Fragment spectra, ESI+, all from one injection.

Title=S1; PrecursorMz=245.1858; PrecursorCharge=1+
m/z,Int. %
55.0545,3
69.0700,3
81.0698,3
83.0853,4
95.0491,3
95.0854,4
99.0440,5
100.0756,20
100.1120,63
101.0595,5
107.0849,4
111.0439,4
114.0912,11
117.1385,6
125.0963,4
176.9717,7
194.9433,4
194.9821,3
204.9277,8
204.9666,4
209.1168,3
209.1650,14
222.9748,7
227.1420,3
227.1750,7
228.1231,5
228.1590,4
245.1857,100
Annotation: Ion C12H25N2O3+, likely [M+H]+ of C12H24N2O3; structure open. (p = 0.88). Elutes at 39 s.
Peaks:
- 245.1857 C12H25N2O3+ precursor
- 228.1590 C12H22NO3+ loss of NH3
- 227.1750 C12H23N2O2+ loss of H2O
- 209.1650 C12H21N2O+ loss of 2 H2O
- 125.0963 C8H13O+
- 117.1385 C6H17N2+
- 114.0912 C6H12NO+
- 111.0439 C6H7O2+
- 107.0849 C8H11+
- 101.0595 C5H9O2+
- 100.1120 C6H14N+
- 100.0756 C5H10NO+
- 99.0440 C5H7O2+
- 95.0854 C7H11+
- 95.0491 C6H7O+
- 83.0853 C6H11+
- 81.0698 C6H9+
- 69.0700 C5H9+
- 55.0545 C4H7+

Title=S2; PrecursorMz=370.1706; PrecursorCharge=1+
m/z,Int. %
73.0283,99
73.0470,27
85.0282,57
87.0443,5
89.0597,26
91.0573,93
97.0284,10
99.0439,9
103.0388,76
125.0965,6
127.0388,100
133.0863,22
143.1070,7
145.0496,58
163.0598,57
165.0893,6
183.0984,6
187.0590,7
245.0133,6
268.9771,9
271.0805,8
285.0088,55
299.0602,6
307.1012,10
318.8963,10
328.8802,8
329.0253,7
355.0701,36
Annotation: Ion C14H28NO10+, likely [M+NH4]+ of C14H24O10; structure open. (p = 0.96). Elutes at 53 s.
Chance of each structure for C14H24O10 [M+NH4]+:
- 0.06 CCOC1OC(COC(=O)CC(C)(O)CC(=O)O)C(O)C(O)C1O
- 0.04 CCOC1OC(CO)C(OC(=O)CC(C)(O)CC(=O)O)C(O)C1O
- 0.90 other
Peaks:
- 307.1012 C12H19O9+ loss of C2H9NO
- 271.0805 C12H15O7+ loss of C2H13NO3
- 187.0590 C8H11O5+
- 163.0598 C6H11O5+
- 145.0496 C6H9O4+
- 143.1070 C8H15O2+
- 133.0863 C6H13O3+
- 127.0388 C6H7O3+
- 125.0965 C8H13O+
- 103.0388 C4H7O3+
- 99.0439 C5H7O2+
- 97.0284 C5H5O2+
- 89.0597 C4H9O2+
- 87.0443 C4H7O2+
- 85.0282 C4H5O2+
- 73.0283 C3H5O2+

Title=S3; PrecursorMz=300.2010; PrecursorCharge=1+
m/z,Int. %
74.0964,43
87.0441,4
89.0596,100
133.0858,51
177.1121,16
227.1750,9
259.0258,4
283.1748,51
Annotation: Composition C12H30NO7+; not identified further. Class: Organooxygen compounds. (p = 1.00). Elutes at 65 s.
Peaks:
- 283.1748 C12H27O7+ loss of NH3
- 133.0858 C6H13O3+
- 89.0596 C4H9O2+
- 87.0441 C4H7O2+

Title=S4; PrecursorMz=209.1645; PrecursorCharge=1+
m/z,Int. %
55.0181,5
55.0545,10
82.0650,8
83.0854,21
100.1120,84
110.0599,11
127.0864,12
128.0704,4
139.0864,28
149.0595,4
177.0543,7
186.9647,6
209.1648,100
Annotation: Composition C12H21N2O+; not identified further. (p = 1.00). Elutes at 72 s.
Peaks:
- 209.1648 C12H21N2O+ precursor
- 139.0864 C7H11N2O+ loss of C5H10
- 127.0864 C6H11N2O+ loss of C6H10
- 110.0599 C6H8NO+ loss of C6H13N
- 100.1120 C6H14N+
- 83.0854 C6H11+
- 82.0650 C5H8N+
- 55.0545 C4H7+
- 55.0181 C3H3O+

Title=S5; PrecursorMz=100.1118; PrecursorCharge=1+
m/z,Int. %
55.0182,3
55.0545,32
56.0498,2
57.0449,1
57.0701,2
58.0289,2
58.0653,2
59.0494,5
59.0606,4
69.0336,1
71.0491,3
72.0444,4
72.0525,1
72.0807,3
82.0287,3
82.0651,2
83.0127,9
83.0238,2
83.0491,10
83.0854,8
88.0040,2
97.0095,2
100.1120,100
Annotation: Composition C6H14N+; not identified further. (p = 1.00). Elutes at 73 s.
Peaks:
- 100.1120 C6H14N+ precursor
- 83.0854 C6H11+ loss of NH3
- 72.0807 C4H10N+ loss of C2H4
- 58.0653 C3H8N+ loss of C3H6
- 57.0701 C4H9+ loss of C2H5N
- 56.0498 C3H6N+ loss of C3H8
- 55.0545 C4H7+ loss of C2H7N

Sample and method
Source given for the study: built environment
Instrument: Q Exactive
Run details: material: cloth surface swab; extract: 50% ethanol; setting: office building; surface location: floor_addIfOfficeOrLab; method: C18 positive ESI Q Exactive Plus
Project: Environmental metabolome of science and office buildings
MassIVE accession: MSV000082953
